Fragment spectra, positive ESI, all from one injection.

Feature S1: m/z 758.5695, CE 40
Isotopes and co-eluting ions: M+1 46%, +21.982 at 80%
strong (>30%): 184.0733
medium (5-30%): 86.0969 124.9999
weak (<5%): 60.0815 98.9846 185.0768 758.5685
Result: PC 34:2, C42H80NO8P, [M+H]+; phosphatidylcholine by its class-specific fragments. Sum composition; the individual chains are not resolved. tR 6.8 min.
Annotated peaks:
m/z 86.0969 C5H12N+
m/z 124.9999 C2H6O4P+
m/z 184.0733 C5H15NO4P+
m/z 758.5685 precursor

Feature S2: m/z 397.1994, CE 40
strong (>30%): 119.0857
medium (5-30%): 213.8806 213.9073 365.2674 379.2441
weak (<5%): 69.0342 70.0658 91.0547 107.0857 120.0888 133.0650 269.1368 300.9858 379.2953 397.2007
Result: The ion is C24H29O5+. tR 6.8 min.
Annotated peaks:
m/z 119.0857 C9H11+
m/z 397.2007 precursor
Ranked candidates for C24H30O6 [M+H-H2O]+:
0.21 Dimethyldibenzylidene sorbitol, Cc1ccc(C2OC3COC(c4ccc(C)c(C)c4)OC3C(C(O)CO)O2)cc1C
0.07 Cc1ccc(C)c(C2OC3COC(c4cc(C)ccc4C)OC3C(C(O)CO)O2)c1
0.72 something else

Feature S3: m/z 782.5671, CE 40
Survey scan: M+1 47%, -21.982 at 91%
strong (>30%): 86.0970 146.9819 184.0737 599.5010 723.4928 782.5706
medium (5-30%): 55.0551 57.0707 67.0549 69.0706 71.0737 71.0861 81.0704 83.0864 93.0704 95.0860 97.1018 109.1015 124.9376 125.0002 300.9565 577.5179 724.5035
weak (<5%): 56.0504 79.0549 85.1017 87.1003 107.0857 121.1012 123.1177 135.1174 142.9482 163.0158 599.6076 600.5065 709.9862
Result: Ion formula probably C42H82NNaO8P+. tR 7.0 min.
Annotated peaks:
m/z 55.0551 C4H7+
m/z 57.0707 C4H9+
m/z 67.0549 C5H7+
m/z 69.0706 C5H9+
m/z 71.0861 C5H11+
m/z 81.0704 C6H9+
m/z 83.0864 C6H11+
m/z 85.1017 C6H13+
m/z 86.0970 C5H12N+
m/z 93.0704 C7H9+
m/z 95.0860 C7H11+
m/z 97.1018 C7H13+
m/z 109.1015 C8H13+
m/z 146.9819 C2H5NaO4P+
m/z 599.5010 C37H68NaO4+
m/z 723.4928 C39H73NaO8P+ (C3H9N lost)
m/z 782.5706 precursor

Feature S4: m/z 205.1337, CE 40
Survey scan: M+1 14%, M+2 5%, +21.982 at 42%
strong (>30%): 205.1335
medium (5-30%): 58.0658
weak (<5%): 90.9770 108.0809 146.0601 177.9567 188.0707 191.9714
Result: C12H17N2O+; most likely C12H16N2O as [M+H]+. No structure assigned. tR 6.9 min.
Annotated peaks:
m/z 58.0658 C3H8N+
m/z 146.0601 C9H8NO+ (C3H9N lost)
m/z 205.1335 precursor
Ranked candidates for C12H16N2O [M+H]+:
0.49 N-Methylcytisine, CN1CC2CC(C1)c1cccc(=O)n1C2
0.51 something else

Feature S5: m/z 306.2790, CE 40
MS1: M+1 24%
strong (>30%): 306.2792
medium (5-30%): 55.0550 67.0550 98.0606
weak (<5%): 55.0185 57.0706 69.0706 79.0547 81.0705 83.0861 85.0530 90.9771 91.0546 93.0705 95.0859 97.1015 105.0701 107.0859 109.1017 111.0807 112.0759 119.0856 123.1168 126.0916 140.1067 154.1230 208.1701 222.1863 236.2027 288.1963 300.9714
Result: C20H36NO+; most likely C20H35NO as [M+H]+. No structure assigned. tR 6.8 min.
Annotated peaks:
m/z 55.0185 C3H3O+
m/z 55.0550 C4H7+
m/z 57.0706 C4H9+
m/z 67.0550 C5H7+
m/z 69.0706 C5H9+
m/z 79.0547 C6H7+
m/z 81.0705 C6H9+
m/z 83.0861 C6H11+
m/z 91.0546 C7H7+
m/z 93.0705 C7H9+
m/z 95.0859 C7H11+
m/z 97.1015 C7H13+
m/z 98.0606 C5H8NO+
m/z 105.0701 C8H9+
m/z 107.0859 C8H11+
m/z 109.1017 C8H13+
m/z 111.0807 C7H11O+
m/z 112.0759 C6H10NO+
m/z 119.0856 C9H11+
m/z 123.1168 C9H15+
m/z 126.0916 C7H12NO+
m/z 140.1067 C8H14NO+
m/z 154.1230 C9H16NO+
m/z 208.1701 C13H22NO+ (C7H14 lost)
m/z 222.1863 C14H24NO+ (C6H12 lost)
m/z 236.2027 C15H26NO+ (C5H10 lost)
m/z 306.2792 precursor
Ranked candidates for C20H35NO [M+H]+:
0.30 2-[(8Z,11Z)-heptadeca-8,11-dienyl]-4,5-dihydro-1,3-oxazole, CCCCCC=CCC=CCCCCCCCC1=NCCO1
0.70 something else

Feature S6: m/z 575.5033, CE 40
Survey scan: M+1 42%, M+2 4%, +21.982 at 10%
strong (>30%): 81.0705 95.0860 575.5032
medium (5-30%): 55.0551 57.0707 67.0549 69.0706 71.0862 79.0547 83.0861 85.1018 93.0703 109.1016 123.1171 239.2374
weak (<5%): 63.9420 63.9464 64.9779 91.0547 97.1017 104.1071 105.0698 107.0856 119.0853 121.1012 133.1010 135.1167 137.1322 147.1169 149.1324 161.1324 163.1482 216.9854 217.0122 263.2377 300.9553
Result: C37H67O4+; most likely C37H68O5 as [M+H-H2O]+. No structure assigned. Likely class: Glycerolipids. tR 6.8 min.
Annotated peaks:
m/z 55.0551 C4H7+
m/z 57.0707 C4H9+
m/z 67.0549 C5H7+
m/z 69.0706 C5H9+
m/z 71.0862 C5H11+
m/z 79.0547 C6H7+
m/z 81.0705 C6H9+
m/z 83.0861 C6H11+
m/z 85.1018 C6H13+
m/z 91.0547 C7H7+
m/z 93.0703 C7H9+
m/z 95.0860 C7H11+
m/z 97.1017 C7H13+
m/z 105.0698 C8H9+
m/z 107.0856 C8H11+
m/z 109.1016 C8H13+
m/z 119.0853 C9H11+
m/z 121.1012 C9H13+
m/z 123.1171 C9H15+
m/z 133.1010 C10H13+
m/z 135.1167 C10H15+
m/z 137.1322 C10H17+
m/z 147.1169 C11H15+
m/z 149.1324 C11H17+
m/z 161.1324 C12H17+
m/z 163.1482 C12H19+
m/z 239.2374 C16H31O+
m/z 263.2377 C18H31O+
m/z 575.5032 precursor

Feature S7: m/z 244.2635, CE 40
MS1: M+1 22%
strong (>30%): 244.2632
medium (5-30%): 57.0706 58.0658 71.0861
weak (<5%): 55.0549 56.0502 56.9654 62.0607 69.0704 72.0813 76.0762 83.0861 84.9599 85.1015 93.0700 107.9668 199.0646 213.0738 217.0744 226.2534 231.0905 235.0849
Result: C15H34NO+; most likely C15H33NO as [M+H]+. No structure assigned. tR 6.7 min.
Annotated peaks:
m/z 55.0549 C4H7+
m/z 56.0502 C3H6N+
m/z 57.0706 C4H9+
m/z 58.0658 C3H8N+
m/z 62.0607 C2H8NO+
m/z 69.0704 C5H9+
m/z 71.0861 C5H11+
m/z 72.0813 C4H10N+
m/z 76.0762 C3H10NO+
m/z 83.0861 C6H11+
m/z 85.1015 C6H13+
m/z 226.2534 C15H32N+ (H2O lost)
m/z 244.2632 precursor

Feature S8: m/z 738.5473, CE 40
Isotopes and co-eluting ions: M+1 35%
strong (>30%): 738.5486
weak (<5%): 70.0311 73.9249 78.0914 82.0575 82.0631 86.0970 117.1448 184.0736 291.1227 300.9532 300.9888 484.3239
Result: Level 3: PC O-34:5 | C42H76NO7P | [M+H]+. Sum composition; the individual chains are not resolved. tR 6.7 min.
Annotated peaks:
m/z 86.0970 C5H12N+
m/z 184.0736 C5H15NO4P+
m/z 738.5486 precursor

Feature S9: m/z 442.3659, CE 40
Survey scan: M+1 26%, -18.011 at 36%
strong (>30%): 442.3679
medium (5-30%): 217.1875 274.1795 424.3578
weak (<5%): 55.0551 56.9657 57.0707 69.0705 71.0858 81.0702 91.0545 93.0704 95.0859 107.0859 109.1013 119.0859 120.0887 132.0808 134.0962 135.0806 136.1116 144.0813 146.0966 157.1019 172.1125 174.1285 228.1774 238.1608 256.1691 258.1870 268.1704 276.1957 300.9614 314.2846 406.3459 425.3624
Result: The ion is C29H48NO2+. tR 6.7 min.
Annotated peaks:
m/z 55.0551 C4H7+
m/z 57.0707 C4H9+
m/z 69.0705 C5H9+
m/z 71.0858 C5H11+
m/z 81.0702 C6H9+
m/z 91.0545 C7H7+
m/z 93.0704 C7H9+
m/z 95.0859 C7H11+
m/z 107.0859 C8H11+
m/z 109.1013 C8H13+
m/z 119.0859 C9H11+
m/z 132.0808 C9H10N+
m/z 134.0962 C9H12N+
m/z 135.0806 C9H11O+
m/z 136.1116 C9H14N+
m/z 144.0813 C10H10N+
m/z 146.0966 C10H12N+
m/z 157.1019 C12H13+
m/z 172.1125 C12H14N+
m/z 174.1285 C12H16N+
m/z 238.1608 C17H20N+
m/z 256.1691 C17H22NO+
m/z 258.1870 C17H24NO+
m/z 276.1957 C17H26NO2+
m/z 314.2846 C22H36N+
m/z 424.3578 C29H46NO+ (H2O lost)
m/z 442.3679 precursor

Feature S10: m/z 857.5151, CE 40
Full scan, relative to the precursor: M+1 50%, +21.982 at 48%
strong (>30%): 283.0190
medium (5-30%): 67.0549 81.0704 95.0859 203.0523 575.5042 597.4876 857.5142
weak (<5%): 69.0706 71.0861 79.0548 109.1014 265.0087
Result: C43H79NaO13P+; most likely C43H79O13P as [M+Na]+. No structure assigned. Likely class: Glycerophospholipids. tR 6.8 min.
Annotated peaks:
m/z 67.0549 C5H7+
m/z 81.0704 C6H9+
m/z 95.0859 C7H11+
m/z 203.0523 C6H12NaO6+
m/z 283.0190 C6H13NaO9P+
m/z 857.5142 precursor

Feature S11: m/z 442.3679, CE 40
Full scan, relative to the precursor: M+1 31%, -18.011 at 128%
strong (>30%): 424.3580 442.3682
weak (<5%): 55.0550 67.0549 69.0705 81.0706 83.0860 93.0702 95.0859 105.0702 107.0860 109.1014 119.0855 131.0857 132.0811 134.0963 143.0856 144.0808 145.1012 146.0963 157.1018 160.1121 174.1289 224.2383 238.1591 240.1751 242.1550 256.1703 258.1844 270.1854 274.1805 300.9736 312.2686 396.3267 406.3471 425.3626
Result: The ion is C29H48NO2+. tR 6.8 min.
Annotated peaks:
m/z 69.0705 C5H9+
m/z 95.0859 C7H11+
m/z 132.0811 C9H10N+
m/z 157.1018 C12H13+
m/z 240.1751 C17H22N+
m/z 242.1550 C16H20NO+
m/z 256.1703 C17H22NO+
m/z 274.1805 C17H24NO2+
m/z 312.2686 C22H34N+
m/z 396.3267 C27H42NO+ (C2H6O lost)
m/z 406.3471 C29H44N+ (2 H2O lost)
m/z 424.3580 C29H46NO+ (H2O lost)
m/z 442.3682 precursor

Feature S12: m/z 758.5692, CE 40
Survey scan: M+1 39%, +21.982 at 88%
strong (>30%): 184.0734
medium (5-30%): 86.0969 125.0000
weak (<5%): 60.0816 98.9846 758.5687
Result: Level 3: PC 34:2 | C42H80NO8P | [M+H]+. tR 6.7 min.
Annotated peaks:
m/z 86.0969 C5H12N+
m/z 125.0000 C2H6O4P+
m/z 184.0734 C5H15NO4P+
m/z 758.5687 precursor

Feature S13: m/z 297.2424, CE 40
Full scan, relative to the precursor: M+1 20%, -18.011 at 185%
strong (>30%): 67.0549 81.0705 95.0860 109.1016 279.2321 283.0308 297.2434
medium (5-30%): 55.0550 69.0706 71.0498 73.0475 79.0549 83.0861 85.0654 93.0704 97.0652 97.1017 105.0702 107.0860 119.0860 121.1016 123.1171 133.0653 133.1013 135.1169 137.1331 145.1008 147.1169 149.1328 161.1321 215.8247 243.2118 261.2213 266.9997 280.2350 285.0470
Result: The ion is C18H33O3+. tR 6.9 min.
Annotated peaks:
m/z 55.0550 C4H7+
m/z 67.0549 C5H7+
m/z 69.0706 C5H9+
m/z 71.0498 C4H7O+
m/z 79.0549 C6H7+
m/z 81.0705 C6H9+
m/z 83.0861 C6H11+
m/z 85.0654 C5H9O+
m/z 93.0704 C7H9+
m/z 95.0860 C7H11+
m/z 97.0652 C6H9O+
m/z 97.1017 C7H13+
m/z 105.0702 C8H9+
m/z 107.0860 C8H11+
m/z 109.1016 C8H13+
m/z 119.0860 C9H11+
m/z 121.1016 C9H13+
m/z 123.1171 C9H15+
m/z 133.0653 C9H9O+
m/z 133.1013 C10H13+
m/z 135.1169 C10H15+
m/z 137.1331 C10H17+
m/z 145.1008 C11H13+
m/z 147.1169 C11H15+
m/z 149.1328 C11H17+
m/z 161.1321 C12H17+
m/z 243.2118 C18H27+ (3 H2O lost)
m/z 261.2213 C18H29O+ (2 H2O lost)
m/z 279.2321 C18H31O2+ (H2O lost)
m/z 297.2434 precursor

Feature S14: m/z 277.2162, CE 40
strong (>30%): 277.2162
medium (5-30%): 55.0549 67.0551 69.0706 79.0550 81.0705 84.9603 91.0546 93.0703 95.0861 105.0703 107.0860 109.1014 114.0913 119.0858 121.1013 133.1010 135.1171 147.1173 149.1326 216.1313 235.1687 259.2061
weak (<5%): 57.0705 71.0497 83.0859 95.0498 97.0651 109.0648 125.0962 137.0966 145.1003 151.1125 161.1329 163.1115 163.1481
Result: The ion is C18H29O2+. tR 7.0 min.
Annotated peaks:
m/z 55.0549 C4H7+
m/z 57.0705 C4H9+
m/z 67.0551 C5H7+
m/z 69.0706 C5H9+
m/z 71.0497 C4H7O+
m/z 79.0550 C6H7+
m/z 81.0705 C6H9+
m/z 83.0859 C6H11+
m/z 91.0546 C7H7+
m/z 93.0703 C7H9+
m/z 95.0498 C6H7O+
m/z 95.0861 C7H11+
m/z 97.0651 C6H9O+
m/z 105.0703 C8H9+
m/z 107.0860 C8H11+
m/z 109.0648 C7H9O+
m/z 109.1014 C8H13+
m/z 119.0858 C9H11+
m/z 121.1013 C9H13+
m/z 125.0962 C8H13O+
m/z 133.1010 C10H13+
m/z 135.1171 C10H15+
m/z 137.0966 C9H13O+
m/z 147.1173 C11H15+
m/z 149.1326 C11H17+
m/z 151.1125 C10H15O+
m/z 161.1329 C12H17+
m/z 163.1115 C11H15O+
m/z 163.1481 C12H19+
m/z 259.2061 C18H27O+ (H2O lost)
m/z 277.2162 precursor

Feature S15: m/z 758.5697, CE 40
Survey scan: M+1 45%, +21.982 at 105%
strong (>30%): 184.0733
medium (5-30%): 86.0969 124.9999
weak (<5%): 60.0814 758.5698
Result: Fragments are those of a phosphatidylcholine. Mass fits PC 34:2, C42H80NO8P, as [M+H]+. tR 7.0 min.
Annotated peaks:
m/z 86.0969 C5H12N+
m/z 124.9999 C2H6O4P+
m/z 184.0733 C5H15NO4P+
m/z 758.5698 precursor

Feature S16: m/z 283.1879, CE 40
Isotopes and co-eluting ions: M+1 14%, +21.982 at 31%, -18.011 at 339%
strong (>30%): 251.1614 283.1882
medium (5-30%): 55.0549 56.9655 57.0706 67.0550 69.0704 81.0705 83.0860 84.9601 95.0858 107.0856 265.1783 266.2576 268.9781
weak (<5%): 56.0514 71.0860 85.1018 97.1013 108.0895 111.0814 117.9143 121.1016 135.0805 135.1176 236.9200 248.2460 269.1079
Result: C14H28NaO4+; most likely C14H28O4 as [M+Na]+. No structure assigned. tR 6.8 min.
Annotated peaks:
m/z 55.0549 C4H7+
m/z 57.0706 C4H9+
m/z 67.0550 C5H7+
m/z 69.0704 C5H9+
m/z 71.0860 C5H11+
m/z 81.0705 C6H9+
m/z 83.0860 C6H11+
m/z 85.1018 C6H13+
m/z 95.0858 C7H11+
m/z 97.1013 C7H13+
m/z 107.0856 C8H11+
m/z 111.0814 C7H11O+
m/z 121.1016 C9H13+
m/z 135.0805 C9H11O+
m/z 135.1176 C10H15+
m/z 251.1614 C13H24NaO3+ (CH4O lost)
m/z 265.1783 C14H26NaO3+ (H2O lost)
m/z 283.1882 precursor

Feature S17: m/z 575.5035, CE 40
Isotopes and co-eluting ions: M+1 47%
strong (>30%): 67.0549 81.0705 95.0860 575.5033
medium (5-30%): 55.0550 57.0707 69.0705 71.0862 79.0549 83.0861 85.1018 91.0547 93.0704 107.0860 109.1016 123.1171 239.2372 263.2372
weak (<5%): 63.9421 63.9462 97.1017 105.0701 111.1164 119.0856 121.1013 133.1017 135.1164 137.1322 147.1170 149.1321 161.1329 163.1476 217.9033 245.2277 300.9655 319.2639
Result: C37H67O4+; most likely C37H68O5 as [M+H-H2O]+. No structure assigned. Likely class: Glycerolipids. tR 7.0 min.
Annotated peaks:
m/z 55.0550 C4H7+
m/z 57.0707 C4H9+
m/z 67.0549 C5H7+
m/z 69.0705 C5H9+
m/z 71.0862 C5H11+
m/z 79.0549 C6H7+
m/z 81.0705 C6H9+
m/z 83.0861 C6H11+
m/z 85.1018 C6H13+
m/z 91.0547 C7H7+
m/z 93.0704 C7H9+
m/z 95.0860 C7H11+
m/z 97.1017 C7H13+
m/z 105.0701 C8H9+
m/z 107.0860 C8H11+
m/z 109.1016 C8H13+
m/z 119.0856 C9H11+
m/z 121.1013 C9H13+
m/z 123.1171 C9H15+
m/z 133.1017 C10H13+
m/z 135.1164 C10H15+
m/z 137.1322 C10H17+
m/z 147.1170 C11H15+
m/z 149.1321 C11H17+
m/z 161.1329 C12H17+
m/z 239.2372 C16H31O+
m/z 263.2372 C18H31O+
m/z 575.5033 precursor

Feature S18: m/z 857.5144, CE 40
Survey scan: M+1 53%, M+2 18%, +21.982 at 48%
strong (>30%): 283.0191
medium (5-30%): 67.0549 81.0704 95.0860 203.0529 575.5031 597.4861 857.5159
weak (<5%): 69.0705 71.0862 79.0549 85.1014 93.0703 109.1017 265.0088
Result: C43H79NaO13P+; most likely C43H79O13P as [M+Na]+. No structure assigned. Likely class: Glycerophospholipids. tR 6.7 min.
Annotated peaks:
m/z 67.0549 C5H7+
m/z 81.0704 C6H9+
m/z 95.0860 C7H11+
m/z 203.0529 C6H12NaO6+
m/z 283.0191 C6H13NaO9P+
m/z 857.5159 precursor

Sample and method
Organism or sample type: Triticum aestivum
Acquired on: Thermo Q Exactive HF-X Orbitrap
Run details: method: positive polarity, C18; extract: 80% methanol; material: grain; strain: Zhengmai 7698; sample source: wheat grains; cultivar: ZM7698
Dataset: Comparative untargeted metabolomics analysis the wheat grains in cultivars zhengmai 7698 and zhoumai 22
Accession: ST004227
